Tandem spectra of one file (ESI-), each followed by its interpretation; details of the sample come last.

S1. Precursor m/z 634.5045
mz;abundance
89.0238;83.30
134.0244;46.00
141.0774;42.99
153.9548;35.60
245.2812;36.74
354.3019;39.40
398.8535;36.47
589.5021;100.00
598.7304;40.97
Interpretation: Ion formula C36H69NNaO6-; adduct and structure open. This ion alone may not settle the call. (p = 0.90). Elutes at 430 s. CE 35.
Annotated peaks: m/z 89.0238 C3H5O3- | m/z 134.0244 C7H4NO2- | m/z 354.3019 C21H40NO3-

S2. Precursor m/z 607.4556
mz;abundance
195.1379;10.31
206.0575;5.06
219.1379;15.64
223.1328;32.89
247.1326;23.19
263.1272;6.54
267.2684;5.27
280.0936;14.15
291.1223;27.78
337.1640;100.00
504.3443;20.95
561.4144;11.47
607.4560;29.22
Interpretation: Ion formula C36H63O7-; adduct and structure open. (p = 0.95). Elutes at 437 s. CE 35.
Annotated peaks: m/z 195.1379 C12H19O2- | m/z 219.1379 C14H19O2- | m/z 223.1328 C13H19O3- | m/z 247.1326 C15H19O3- | m/z 263.1272 C15H19O4- | m/z 267.2684 C18H35O- | m/z 291.1223 C16H19O5- | m/z 337.1640 C18H25O6- | m/z 561.4144 C34H57O6- (loss of C2H6O) | m/z 607.4560 C36H63O7- precursor

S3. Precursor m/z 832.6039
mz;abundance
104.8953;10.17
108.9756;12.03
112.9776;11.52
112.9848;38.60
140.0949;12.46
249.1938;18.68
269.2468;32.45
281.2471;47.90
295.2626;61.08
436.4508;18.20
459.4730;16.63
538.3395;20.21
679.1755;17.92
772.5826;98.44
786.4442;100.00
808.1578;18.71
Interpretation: Lipid: PC 17:0_19:1 (C44H86NO8P, [M+HCOO]-). Elutes at 498 s. CE 35.
Annotated peaks: m/z 269.2468 C17H33O2- | m/z 281.2471 C18H33O2- | m/z 295.2626 C19H35O2- | m/z 436.4508 C29H58NO- | m/z 772.5826 C43H83NO8P- (loss of C2H4O2)

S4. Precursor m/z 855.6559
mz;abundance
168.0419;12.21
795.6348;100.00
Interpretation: SM 42:3;O2, C47H91N2O6P, [M+HCOO]-; sphingomyelin by its class-specific fragments. Elutes at 503 s. CE 35.
Annotated peaks: m/z 168.0419 C4H11NO4P- | m/z 795.6348 C46H88N2O6P- (loss of C2H4O2)

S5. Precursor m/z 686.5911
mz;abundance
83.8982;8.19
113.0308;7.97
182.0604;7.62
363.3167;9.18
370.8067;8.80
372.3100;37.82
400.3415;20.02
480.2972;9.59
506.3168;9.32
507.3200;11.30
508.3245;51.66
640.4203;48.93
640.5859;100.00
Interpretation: Ion formula C40H80NO7-; adduct and structure open. Class: Sphingolipids. (p = 0.96). Elutes at 518 s. CE 35.
Annotated peaks: m/z 372.3100 C21H42NO4- | m/z 400.3415 C23H46NO4- | m/z 640.5859 C39H78NO5- (loss of CH2O2)

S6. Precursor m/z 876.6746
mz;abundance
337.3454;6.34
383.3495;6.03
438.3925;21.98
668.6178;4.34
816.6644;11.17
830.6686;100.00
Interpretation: Ion formula C48H94NO12-; adduct and structure open. (p = 0.99). Elutes at 521 s. CE 35.
Annotated peaks: m/z 337.3454 C23H45O- | m/z 383.3495 C24H47O3- | m/z 438.3925 C27H52NO3- | m/z 668.6178 C41H82NO5- | m/z 830.6686 C47H92NO10- (loss of CH2O2)

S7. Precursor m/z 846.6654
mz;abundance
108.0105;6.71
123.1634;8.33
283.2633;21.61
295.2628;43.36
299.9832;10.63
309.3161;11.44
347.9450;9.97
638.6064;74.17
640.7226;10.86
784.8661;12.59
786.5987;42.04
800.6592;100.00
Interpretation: Ion formula C47H92NO11-; adduct and structure open. (p = 0.98). Elutes at 527 s. CE 35.
Annotated peaks: m/z 283.2633 C18H35O2- | m/z 295.2628 C19H35O2- | m/z 309.3161 C21H41O- | m/z 638.6064 C40H80NO4- | m/z 800.6592 C46H90NO9- (loss of CH2O2)

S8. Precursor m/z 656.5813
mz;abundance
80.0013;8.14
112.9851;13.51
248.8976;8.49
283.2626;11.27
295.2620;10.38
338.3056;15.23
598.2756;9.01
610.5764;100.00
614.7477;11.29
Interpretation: Ion formula C39H78NO6-; adduct and structure open. (p = 1.00). Elutes at 534 s. CE 35.
Annotated peaks: m/z 283.2626 C18H35O2- | m/z 295.2620 C19H35O2- | m/z 338.3056 C21H40NO2- | m/z 610.5764 C38H76NO4- (loss of CH2O2)

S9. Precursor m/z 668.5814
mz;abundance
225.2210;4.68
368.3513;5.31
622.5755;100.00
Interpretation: Ion formula C40H78NO6-; adduct and structure open. (p = 1.00). Elutes at 537 s. CE 35.
Annotated peaks: m/z 225.2210 C15H29O- | m/z 368.3513 C23H46NO2- | m/z 622.5755 C39H76NO4- (loss of CH2O2)

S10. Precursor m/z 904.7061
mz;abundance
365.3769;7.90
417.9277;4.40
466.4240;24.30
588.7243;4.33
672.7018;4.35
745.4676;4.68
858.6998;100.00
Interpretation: Ion formula C50H98NO12-; adduct and structure open. (p = 1.00). Elutes at 547 s. CE 35.
Annotated peaks: m/z 365.3769 C25H49O- | m/z 466.4240 C29H56NO3- | m/z 672.7018 C46H90NO- | m/z 858.6998 C49H96NO10- (loss of CH2O2)

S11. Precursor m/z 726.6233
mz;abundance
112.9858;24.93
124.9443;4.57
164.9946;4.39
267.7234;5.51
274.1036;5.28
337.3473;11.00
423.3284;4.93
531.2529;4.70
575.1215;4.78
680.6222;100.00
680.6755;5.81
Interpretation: C43H84NO7-; most likely C42H83NO5 as [M+HCOO]-. No structure assigned. Class: Sphingolipids. (p = 0.95). Elutes at 552 s. CE 35.
Annotated peaks: m/z 337.3473 C23H45O- | m/z 423.3284 C22H47O7- | m/z 680.6222 C42H82NO5- (loss of CH2O2)

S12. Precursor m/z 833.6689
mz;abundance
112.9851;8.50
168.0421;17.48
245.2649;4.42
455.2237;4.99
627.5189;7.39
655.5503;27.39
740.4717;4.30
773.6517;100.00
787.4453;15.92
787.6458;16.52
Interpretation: Ion formula C46H94N2O8P-; adduct and structure open. Class: Sphingolipids. (p = 0.96). Elutes at 554 s. CE 35.
Annotated peaks: m/z 168.0421 C4H11NO4P- | m/z 773.6517 C44H90N2O6P- (loss of C2H4O2)

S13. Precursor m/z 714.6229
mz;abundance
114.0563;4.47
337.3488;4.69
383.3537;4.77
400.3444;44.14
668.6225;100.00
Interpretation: Ion formula C42H84NO7-; adduct and structure open. Class: Sphingolipids. (p = 1.00). Elutes at 558 s. CE 35.
Annotated peaks: m/z 114.0563 C5H8NO2- | m/z 337.3488 C23H45O- | m/z 383.3537 C24H47O3- | m/z 400.3444 C23H46NO4- | m/z 668.6225 C41H82NO5- (loss of CH2O2)

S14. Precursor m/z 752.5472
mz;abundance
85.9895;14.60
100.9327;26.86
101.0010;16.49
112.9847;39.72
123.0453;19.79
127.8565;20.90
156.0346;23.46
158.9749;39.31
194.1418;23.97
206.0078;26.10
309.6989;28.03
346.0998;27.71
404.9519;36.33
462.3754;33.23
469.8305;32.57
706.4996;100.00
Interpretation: No annotation. Elutes at 561 s. CE 35.

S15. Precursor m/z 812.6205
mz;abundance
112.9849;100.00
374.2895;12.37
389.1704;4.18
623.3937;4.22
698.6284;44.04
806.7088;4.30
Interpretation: Ion formula C44H87NNaO10-; adduct and structure open. This ion alone may not settle the call. (p = 0.96). Elutes at 563 s. CE 35.
Annotated peaks: m/z 112.9849 C2H2NaO4- | m/z 374.2895 C20H40NO5- | m/z 698.6284 C42H84NO6-

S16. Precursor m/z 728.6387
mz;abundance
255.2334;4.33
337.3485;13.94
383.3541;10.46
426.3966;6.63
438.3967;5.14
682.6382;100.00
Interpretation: Ion formula C43H86NO7-; adduct and structure open. Class: Sphingolipids. (p = 0.98). Elutes at 593 s. CE 35.
Annotated peaks: m/z 255.2334 C16H31O2- | m/z 337.3485 C23H45O- | m/z 426.3966 C26H52NO3- | m/z 438.3967 C27H52NO3- | m/z 682.6382 C42H84NO5- (loss of CH2O2)

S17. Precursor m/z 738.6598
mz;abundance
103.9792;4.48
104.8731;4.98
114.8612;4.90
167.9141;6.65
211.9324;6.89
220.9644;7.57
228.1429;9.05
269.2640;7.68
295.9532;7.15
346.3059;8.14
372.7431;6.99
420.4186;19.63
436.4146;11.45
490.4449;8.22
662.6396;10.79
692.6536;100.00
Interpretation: Ion formula C45H88NO6-; adduct and structure open. Class: Sphingolipids. (p = 1.00). Elutes at 607 s. CE 35.
Annotated peaks: m/z 420.4186 C28H54NO- | m/z 436.4146 C28H54NO2- | m/z 490.4449 C28H60NO5- | m/z 662.6396 C43H84NO3- (loss of C2H4O3) | m/z 692.6536 C44H86NO4- (loss of CH2O2)

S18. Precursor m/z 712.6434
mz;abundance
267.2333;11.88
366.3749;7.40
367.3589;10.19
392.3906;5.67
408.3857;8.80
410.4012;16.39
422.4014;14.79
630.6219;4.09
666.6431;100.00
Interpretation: Ion formula C43H86NO6-; adduct and structure open. Class: Sphingolipids. (p = 1.00). Elutes at 608 s. CE 35.
Annotated peaks: m/z 267.2333 C17H31O2- | m/z 366.3749 C24H48NO- | m/z 367.3589 C24H47O2- | m/z 392.3906 C26H50NO- | m/z 408.3857 C26H50NO2- | m/z 410.4012 C26H52NO2- | m/z 422.4014 C27H52NO2- | m/z 630.6219 C42H80NO2- (loss of CH6O4) | m/z 666.6431 C42H84NO4- (loss of CH2O2)

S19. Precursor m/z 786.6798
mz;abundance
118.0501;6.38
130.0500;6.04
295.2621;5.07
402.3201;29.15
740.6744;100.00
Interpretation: Ion formula C46H92NO8-; adduct and structure open. Class: Sphingolipids. (p = 0.96). Elutes at 616 s. CE 35.
Annotated peaks: m/z 118.0501 C4H8NO3- | m/z 130.0500 C5H8NO3- | m/z 295.2621 C19H35O2- | m/z 402.3201 C22H44NO5- | m/z 740.6744 C45H90NO6- (loss of CH2O2)

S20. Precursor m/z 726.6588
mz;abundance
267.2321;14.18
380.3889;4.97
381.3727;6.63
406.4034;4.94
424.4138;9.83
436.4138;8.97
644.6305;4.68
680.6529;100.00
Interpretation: Ion formula C44H88NO6-; adduct and structure open. Class: Sphingolipids. (p = 1.00). Elutes at 624 s. CE 35.
Annotated peaks: m/z 267.2321 C17H31O2- | m/z 380.3889 C25H50NO- | m/z 381.3727 C25H49O2- | m/z 406.4034 C27H52NO- | m/z 424.4138 C27H54NO2- | m/z 436.4138 C28H54NO2- | m/z 644.6305 C43H82NO2- (loss of CH6O4) | m/z 680.6529 C43H86NO4- (loss of CH2O2)

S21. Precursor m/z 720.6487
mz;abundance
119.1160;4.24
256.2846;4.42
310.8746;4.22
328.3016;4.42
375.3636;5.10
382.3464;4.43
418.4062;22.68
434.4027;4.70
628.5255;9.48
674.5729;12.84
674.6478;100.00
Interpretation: Ion formula C45H86NO5-; adduct and structure open. (p = 0.92). Elutes at 624 s. CE 35.
Annotated peaks: m/z 328.3016 C23H38N- | m/z 375.3636 C26H47O- | m/z 382.3464 C27H44N- | m/z 418.4062 C28H52NO- | m/z 434.4027 C28H52NO2- | m/z 674.6478 C44H84NO3- (loss of CH2O2)

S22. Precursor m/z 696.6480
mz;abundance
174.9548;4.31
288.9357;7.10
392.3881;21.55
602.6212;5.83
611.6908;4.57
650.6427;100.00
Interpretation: Ion formula C43H86NO5-; adduct and structure open. Class: Sphingolipids. (p = 1.00). Elutes at 636 s. CE 35.
Annotated peaks: m/z 392.3881 C26H50NO- | m/z 602.6212 C41H80NO- (loss of C2H6O4) | m/z 650.6427 C42H84NO3- (loss of CH2O2)

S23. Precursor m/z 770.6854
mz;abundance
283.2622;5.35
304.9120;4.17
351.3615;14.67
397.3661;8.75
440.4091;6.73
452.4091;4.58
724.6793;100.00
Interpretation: Ion formula C46H92NO7-; adduct and structure open. Class: Sphingolipids. (p = 1.00). Elutes at 640 s. CE 35.
Annotated peaks: m/z 283.2622 C18H35O2- | m/z 351.3615 C24H47O- | m/z 397.3661 C25H49O3- | m/z 440.4091 C27H54NO3- | m/z 452.4091 C28H54NO3- | m/z 724.6793 C45H90NO5- (loss of CH2O2)

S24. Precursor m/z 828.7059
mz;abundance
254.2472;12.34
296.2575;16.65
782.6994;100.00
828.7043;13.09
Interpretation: Ion formula C52H94NO6-; adduct and structure open. Class: Prenol lipids. (p = 0.96). Elutes at 675 s. CE 35.
Annotated peaks: m/z 254.2472 C16H32NO- | m/z 296.2575 C18H34NO2- | m/z 782.6994 C51H92NO4- (loss of CH2O2) | m/z 828.7043 C52H94NO6- precursor

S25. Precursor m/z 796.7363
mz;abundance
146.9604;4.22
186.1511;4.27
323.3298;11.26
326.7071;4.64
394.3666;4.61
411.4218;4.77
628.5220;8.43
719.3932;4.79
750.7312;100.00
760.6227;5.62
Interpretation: Ion formula C49H98NO6-; adduct and structure open. Class: Sphingolipids. (p = 1.00). Elutes at 684 s. CE 35.
Annotated peaks: m/z 186.1511 C10H20NO2- | m/z 323.3298 C22H43O- | m/z 394.3666 C25H48NO2- | m/z 411.4218 C27H55O2- | m/z 750.7312 C48H96NO4- (loss of CH2O2)

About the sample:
Species: Homo sapiens
Instrument: Obitrap ID-X Tribrid
Study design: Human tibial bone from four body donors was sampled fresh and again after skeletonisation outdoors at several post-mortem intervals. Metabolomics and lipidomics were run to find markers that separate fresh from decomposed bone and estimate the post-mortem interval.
Decomposition stage: Skeletonised
Clinical group: deceased body donor
Method: HILIC, negative ESI, metabolomics
Time: 834 days post-mortem
Material: tibial bone
Data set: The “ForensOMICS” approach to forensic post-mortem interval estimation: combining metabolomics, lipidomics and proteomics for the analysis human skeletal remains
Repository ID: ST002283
